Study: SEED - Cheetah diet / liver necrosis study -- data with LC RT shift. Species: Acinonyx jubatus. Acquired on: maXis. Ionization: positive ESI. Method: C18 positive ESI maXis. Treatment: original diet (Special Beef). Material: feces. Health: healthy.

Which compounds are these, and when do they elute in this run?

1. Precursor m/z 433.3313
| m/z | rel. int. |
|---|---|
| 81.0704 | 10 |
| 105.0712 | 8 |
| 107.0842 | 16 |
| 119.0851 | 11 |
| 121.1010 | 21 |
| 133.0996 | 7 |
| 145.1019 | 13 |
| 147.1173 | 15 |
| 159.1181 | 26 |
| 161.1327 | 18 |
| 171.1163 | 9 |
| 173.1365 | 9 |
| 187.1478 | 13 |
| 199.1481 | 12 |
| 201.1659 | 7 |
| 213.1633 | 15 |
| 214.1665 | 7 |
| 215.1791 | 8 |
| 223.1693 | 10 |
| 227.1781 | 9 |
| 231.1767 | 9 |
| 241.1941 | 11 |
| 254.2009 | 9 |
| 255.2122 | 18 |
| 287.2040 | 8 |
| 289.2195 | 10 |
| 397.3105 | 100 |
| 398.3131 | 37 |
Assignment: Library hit: trihydroxycholestanoic acid; C27H46O5; [M+H-H2O]+; CC(CCCC(C)C1CCC2C3C(O)CC4CC(O)CCC4(C)C3CC(O)C12C)C(=O)O. Belongs to Lipids and lipid-like molecules / Steroids and steroid derivatives. RT 5.8 min.
Peak formulas, by exact mass: 397.3105: C27H41O2+ (2 H2O lost) | 241.1941: C18H25+ (C9H20O4 lost) | 227.1781: C17H23+ | 223.1693: C14H23O2+ | 215.1791: C16H23+ | 213.1633: C16H21+ | 199.1481: C15H19+ | 187.1478: C14H19+ | 171.1163: C13H15+ | 161.1327: C12H17+ | 147.1173: C11H15+ | 145.1019: C11H13+ | 121.1010: C9H13+ | 119.0851: C9H11+

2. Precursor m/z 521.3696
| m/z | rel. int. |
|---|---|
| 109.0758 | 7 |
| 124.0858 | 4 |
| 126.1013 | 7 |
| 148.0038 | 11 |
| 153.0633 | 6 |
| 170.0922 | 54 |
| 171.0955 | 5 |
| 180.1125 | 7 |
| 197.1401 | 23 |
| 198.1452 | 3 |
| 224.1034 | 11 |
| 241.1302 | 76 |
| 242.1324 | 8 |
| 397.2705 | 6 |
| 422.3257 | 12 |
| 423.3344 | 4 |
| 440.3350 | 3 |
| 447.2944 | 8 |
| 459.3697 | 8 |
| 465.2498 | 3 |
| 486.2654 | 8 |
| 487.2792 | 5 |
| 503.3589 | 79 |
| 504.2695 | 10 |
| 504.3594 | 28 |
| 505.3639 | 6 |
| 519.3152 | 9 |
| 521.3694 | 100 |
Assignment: Ion C28H49N4O5+, likely [M+H]+ of C28H48N4O5; structure open. Confidence 0.96. RT 5.1 min.
Peak formulas, by exact mass: 521.3694: C28H49N4O5+ (precursor) | 503.3589: C28H47N4O4+ (H2O lost) | 459.3697: C27H47N4O2+ (CH2O3 lost) | 447.2944: C24H39N4O4+ (C4H10O lost) | 422.3257: C25H44NO4+ (C3H5N3O lost) | 397.2705: C21H37N2O5+ (C7H12N2 lost) | 224.1034: C10H14N3O3+ | 197.1401: C9H17N4O+ | 180.1125: C9H14N3O+ | 170.0922: C7H12N3O2+ | 124.0858: C6H10N3+ | 109.0758: C6H9N2+
Chance of each structure for C28H48N4O5 [M+H]+: CCCCCCC(O)CC=CCCCCCCCC(=O)NCCC(=O)NC(Cc1cncn1C)C(=O)O (in silico), p=0.14 | other, p=0.86

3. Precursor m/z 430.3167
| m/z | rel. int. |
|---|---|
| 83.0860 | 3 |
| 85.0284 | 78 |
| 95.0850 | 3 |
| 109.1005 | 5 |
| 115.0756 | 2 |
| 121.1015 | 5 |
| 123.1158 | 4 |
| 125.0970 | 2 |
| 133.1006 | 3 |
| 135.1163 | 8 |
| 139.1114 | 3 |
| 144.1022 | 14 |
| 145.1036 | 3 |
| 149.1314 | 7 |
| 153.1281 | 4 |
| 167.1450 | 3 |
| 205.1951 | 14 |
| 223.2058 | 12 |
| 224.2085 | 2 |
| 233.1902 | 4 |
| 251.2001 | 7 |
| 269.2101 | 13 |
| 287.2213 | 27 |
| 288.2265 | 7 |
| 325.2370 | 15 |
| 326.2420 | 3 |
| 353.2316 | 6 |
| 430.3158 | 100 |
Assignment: [M+H]+ of CAR 16:1;O2, C23H43NO6 (rule-based lipid annotation). The places of the oxygens and of any double bond are not determined. RT 5.2 min.
Peak formulas, by exact mass: 430.3158: C23H44NO6+ (precursor) | 353.2316: C20H33O5+ (C3H11NO lost) | 325.2370: C19H33O4+ (C4H11NO2 lost) | 287.2213: C16H31O4+ (C7H13NO2 lost) | 269.2101: C16H29O3+ (C7H15NO3 lost) | 251.2001: C16H27O2+ (C7H17NO4 lost) | 233.1902: C16H25O+ (C7H19NO5 lost) | 223.2058: C15H27O+ | 205.1951: C15H25+ | 153.1281: C10H17O+ | 149.1314: C11H17+ | 144.1022: C7H14NO2+ | 139.1114: C9H15O+ | 135.1163: C10H15+ | 123.1158: C9H15+ | 121.1015: C9H13+ | 109.1005: C8H13+ | 95.0850: C7H11+ | 85.0284: C4H5O2+ | 83.0860: C6H11+

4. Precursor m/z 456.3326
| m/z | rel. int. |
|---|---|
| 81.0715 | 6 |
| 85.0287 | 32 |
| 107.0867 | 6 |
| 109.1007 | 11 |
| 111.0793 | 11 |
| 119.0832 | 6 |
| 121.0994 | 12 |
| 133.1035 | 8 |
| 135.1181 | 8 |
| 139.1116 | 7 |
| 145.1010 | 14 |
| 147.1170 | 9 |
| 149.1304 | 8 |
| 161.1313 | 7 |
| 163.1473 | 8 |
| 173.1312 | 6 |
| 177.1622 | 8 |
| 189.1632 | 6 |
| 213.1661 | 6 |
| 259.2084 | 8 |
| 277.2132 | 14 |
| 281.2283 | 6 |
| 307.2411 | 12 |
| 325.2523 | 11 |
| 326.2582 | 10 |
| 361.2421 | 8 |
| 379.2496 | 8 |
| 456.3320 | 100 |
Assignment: acylcarnitine; CAR 18:2;O2; C25H45NO6; [M+H]+. RT 5.5 min.
Peak formulas, by exact mass: 456.3320: C25H46NO6+ (precursor) | 325.2523: C23H33O+ (C2H13NO5 lost) | 307.2411: C23H31+ (C2H15NO6 lost) | 189.1632: C14H21+ | 163.1473: C12H19+ | 161.1313: C12H17+ | 147.1170: C11H15+ | 145.1010: C11H13+ | 139.1116: C9H15O+ | 109.1007: C8H13+ | 85.0287: C4H5O2+

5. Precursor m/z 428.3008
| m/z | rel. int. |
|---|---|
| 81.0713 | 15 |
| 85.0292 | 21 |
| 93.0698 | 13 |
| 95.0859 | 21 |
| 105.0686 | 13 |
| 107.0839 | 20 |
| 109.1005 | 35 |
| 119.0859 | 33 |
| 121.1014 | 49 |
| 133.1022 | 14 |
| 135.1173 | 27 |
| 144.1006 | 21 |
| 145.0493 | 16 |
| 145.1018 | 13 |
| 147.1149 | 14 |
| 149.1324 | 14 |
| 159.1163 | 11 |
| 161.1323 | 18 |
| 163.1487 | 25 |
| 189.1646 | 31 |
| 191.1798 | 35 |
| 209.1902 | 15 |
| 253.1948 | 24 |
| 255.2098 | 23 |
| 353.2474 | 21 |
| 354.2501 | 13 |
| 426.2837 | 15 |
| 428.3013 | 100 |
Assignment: CAR 16:2;O2, C23H41NO6, [M+H]+; acylcarnitine by its class-specific fragments. RT 4.6 min.
Peak formulas, by exact mass: 428.3013: C23H42NO6+ (precursor) | 209.1902: C14H25O+ | 191.1798: C14H23+ | 163.1487: C12H19+ | 161.1323: C12H17+ | 159.1163: C12H15+ | 149.1324: C11H17+ | 145.1018: C11H13+ | 145.0493: C6H9O4+ | 135.1173: C10H15+ | 121.1014: C9H13+ | 119.0859: C9H11+ | 109.1005: C8H13+ | 95.0859: C7H11+ | 93.0698: C7H9+ | 85.0292: C4H5O2+

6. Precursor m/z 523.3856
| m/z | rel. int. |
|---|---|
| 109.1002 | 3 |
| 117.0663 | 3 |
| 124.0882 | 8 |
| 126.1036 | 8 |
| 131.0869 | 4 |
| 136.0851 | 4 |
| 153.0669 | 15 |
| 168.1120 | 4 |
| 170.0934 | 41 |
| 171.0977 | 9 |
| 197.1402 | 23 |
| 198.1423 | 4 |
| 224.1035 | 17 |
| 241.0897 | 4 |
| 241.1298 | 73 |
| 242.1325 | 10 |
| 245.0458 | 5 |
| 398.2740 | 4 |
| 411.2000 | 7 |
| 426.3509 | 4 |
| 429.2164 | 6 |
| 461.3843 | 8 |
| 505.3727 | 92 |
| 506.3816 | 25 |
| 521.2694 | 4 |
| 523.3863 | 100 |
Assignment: Ion C28H51N4O5+, likely [M+H]+ of C28H50N4O5; structure open. Confidence 0.91. RT 5.3 min.
Peak formulas, by exact mass: 523.3863: C28H51N4O5+ (precursor) | 506.3816: C28H50N4O4+• | 505.3727: C28H49N4O4+ (H2O lost) | 461.3843: C27H49N4O2+ (CH2O3 lost) | 241.1298: C10H17N4O3+ | 224.1035: C10H14N3O3+ | 197.1402: C9H17N4O+
Chance of each structure for C28H50N4O5 [M+H]+: CCCCCCC(O)CCCCCCCCCCC(=O)NCCC(=O)NC(Cc1cncn1C)C(=O)O (in silico), p=0.22 | other, p=0.78

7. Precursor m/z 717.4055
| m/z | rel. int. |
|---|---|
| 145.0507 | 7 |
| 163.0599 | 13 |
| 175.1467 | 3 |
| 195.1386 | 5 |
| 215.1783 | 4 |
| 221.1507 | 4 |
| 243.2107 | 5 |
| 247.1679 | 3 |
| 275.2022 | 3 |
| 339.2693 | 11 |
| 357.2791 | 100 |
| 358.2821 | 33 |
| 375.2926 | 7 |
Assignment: Composition C36H61O14+; not identified further. Class: Steroids and steroid derivatives. Confidence 0.98. RT 5.1 min.
Peak formulas, by exact mass: 357.2791: C24H37O2+ | 243.2107: C18H27+ | 195.1386: C12H19O2+ | 163.0599: C6H11O5+
